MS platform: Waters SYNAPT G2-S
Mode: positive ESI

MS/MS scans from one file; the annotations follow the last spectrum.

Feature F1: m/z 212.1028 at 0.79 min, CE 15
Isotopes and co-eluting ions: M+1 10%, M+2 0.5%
109.0750/125 = C6H9N2+
124.0873/999 = C6H10N3+ (loss of C3H4O3)
135.0599/54
148.0864/56 = C8H10N3+ (loss of CH2O2 + H2O)
166.0970/41 = C8H12N3O+ (loss of CH2O2)
170.0939/92
Feature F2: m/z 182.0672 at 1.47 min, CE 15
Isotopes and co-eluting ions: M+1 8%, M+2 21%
110.0349/219 = C4H4N3O+ (loss of C2H4N2O)
111.0537/113
119.0331/62
120.0438/77
124.0385/72
125.0230/97
137.0477/216
138.0540/120
140.0429/108
148.0390/792
154.0715/267 = C5H8N5O+ (loss of CO)
165.0401/131 = C6H5N4O2+ (loss of NH3)
166.0503/81
167.0436/999
168.0312/72
168.0444/78
170.0809/72
182.0662/229 = C6H8N5O2+ precursor
Feature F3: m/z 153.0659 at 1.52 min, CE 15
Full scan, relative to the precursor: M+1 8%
103.0532/23
108.0455/228 = C6H6NO+ (loss of CH3NO)
109.0473/56
110.0568/124
110.0603/383 = C6H8NO+ (loss of HNCO)
111.0571/19
115.9515/45
117.0468/53
122.0232/44 = C6H4NO2+ (loss of CH5N)
126.0532/47
130.9750/35
133.9456/24
135.0553/55 = C7H7N2O+ (loss of H2O)
136.0401/159 = C7H6NO2+ (loss of NH3)
136.0767/27
139.0506/43 = C6H7N2O2+ (loss of CH2)
153.0652/999 = C7H9N2O2+ precursor
Feature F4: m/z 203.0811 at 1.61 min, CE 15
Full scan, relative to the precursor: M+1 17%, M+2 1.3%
103.0535/72 = C8H7+
128.0507/52 = C9H6N+ (loss of C2H5NO2)
130.0654/999 = C9H8N+ (loss of C2H3NO2)
131.0693/200
157.0765/278 = C10H9N2+ (loss of CH2O2)
203.0802/43 = C11H11N2O2+ precursor
Feature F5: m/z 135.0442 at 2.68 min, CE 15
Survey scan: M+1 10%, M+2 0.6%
107.0488/147 = C7H7O+ (loss of CO)
120.0379/38
126.0611/46
135.0447/999 = C8H7O2+ precursor
Feature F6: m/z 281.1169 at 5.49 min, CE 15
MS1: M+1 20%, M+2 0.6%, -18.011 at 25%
105.0704/408 = C8H9+
119.0324/103
133.0651/999 = C9H9O+
149.0593/126 = C9H9O2+
150.0784/137
150.0901/110
152.9494/108
178.1990/78
191.0876/108
200.9646/128
217.1003/165 = C17H13+ (loss of CH2O2 + H2O)
219.0861/119
226.0810/94
228.9757/96
245.1005/117
246.0974/87
248.0767/94
263.1033/98
Feature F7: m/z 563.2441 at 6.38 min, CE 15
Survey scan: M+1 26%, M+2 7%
199.0219/57 = C6H8NaO6+
387.2127/999 = C21H32NaO5+
388.2160/217
563.2437/342 = C27H40NaO11+ precursor
Feature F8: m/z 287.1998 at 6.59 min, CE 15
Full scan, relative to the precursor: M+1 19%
105.0696/506 = C8H9+
121.0658/401 = C8H9O+
129.0694/267 = C10H9+
131.0855/376 = C10H11+
145.1016/448 = C11H13+
147.0798/607 = C10H11O+
155.0849/238 = C12H11+
159.0803/429 = C11H11O+
159.1161/236 = C12H15+
161.0957/412 = C11H13O+
187.1125/236 = C13H15O+
213.1269/291 = C15H17O+ (loss of C4H10O)
223.1471/247 = C17H19+ (loss of C2H8O2)
229.1582/898 = C16H21O+ (loss of C3H6O)
230.1601/264
251.1793/358 = C19H23+ (loss of 2 H2O)
269.1904/691 = C19H25O+ (loss of H2O)
287.1999/999 = C19H27O2+ precursor
Feature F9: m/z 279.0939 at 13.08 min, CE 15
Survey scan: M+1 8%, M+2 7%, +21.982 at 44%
119.0608/62
130.0687/90
149.0221/201
171.0372/75
173.0524/245
173.0577/149
182.0723/130
183.0367/102
201.0482/999 = C12H10OP+ (*P(=O)(c1ccccc1)c1ccccc1)
202.0478/75
203.0547/63
210.1230/185
219.1361/98
227.1624/83
234.1000/197
237.1159/130
239.1102/130
279.0955/680 = C18H16OP+ precursor

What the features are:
F1 (212.1028): Ion C9H14N3O3+, likely [M+H]+ of C9H13N3O3; structure open. Likely class: Carboxylic acids and derivatives.
Candidates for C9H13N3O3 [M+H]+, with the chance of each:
- 0.31 N-Acetyl-1-methyl-histidine, CC(=O)NC(Cc1cn(C)cn1)C(=O)O
- 0.69 not listed
F2 (182.0672): Ion C6H8N5O2+, likely [M+H]+ of C6H7N5O2; structure open.
F3 (153.0659): Ion formula C7H9N2O2+; adduct and structure open.
F4 (203.0811): Ion C11H11N2O2+, likely [M+H]+ of C11H10N2O2; structure open.
Candidates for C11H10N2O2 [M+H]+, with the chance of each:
- 0.09 Imino-tryptophan, N=C(Cc1c[nH]c2ccccc12)C(=O)O
- 0.03 2-(1H-1,4-benzodiazepin-3-yl)acetic acid, O=C(O)CC1=CNc2ccccc2C=N1
- 0.88 not listed
F5 (135.0442): Ion formula C8H7O2+; adduct and structure open.
Candidates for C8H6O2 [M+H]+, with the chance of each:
- 0.25 Phthalaldehyde, O=Cc1ccccc1C=O
- 0.75 not listed
F6 (281.1169): Ion formula C18H17O3+; adduct and structure open.
F7 (563.2441): Ion C27H40NaO11+, likely [M+Na]+ of C27H40O11; structure open.
Candidates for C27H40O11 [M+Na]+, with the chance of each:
- 0.17 Tetrahydroaldosterone-3-glucuronide, CC12CCC(OC3OC(C(=O)O)C(O)C(O)C3O)CC1CCC1C2C2CC3(C(O)O2)C(C(=O)CO)CCC13
- 0.12 CC12CCC(O)CC1CCC1C2C(=O)CC2(C)C1CCC2(O)C(=O)COC1OC(C(=O)O)C(O)C(O)C1O
- 0.71 not listed
F8 (287.1998): Ion formula C19H27O2+; adduct and structure open.
F9 (279.0939): C18H15OP, seen as [M+H]+; assigned to Triphenylphosphine oxide, O=P(c1ccccc1)(c1ccccc1)c1ccccc1. Likely class: Benzene and substituted derivatives.
Candidates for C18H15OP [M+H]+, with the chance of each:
- 1.00 Triphenylphosphine oxide, O=P(c1ccccc1)(c1ccccc1)c1ccccc1
- 0.00 not listed
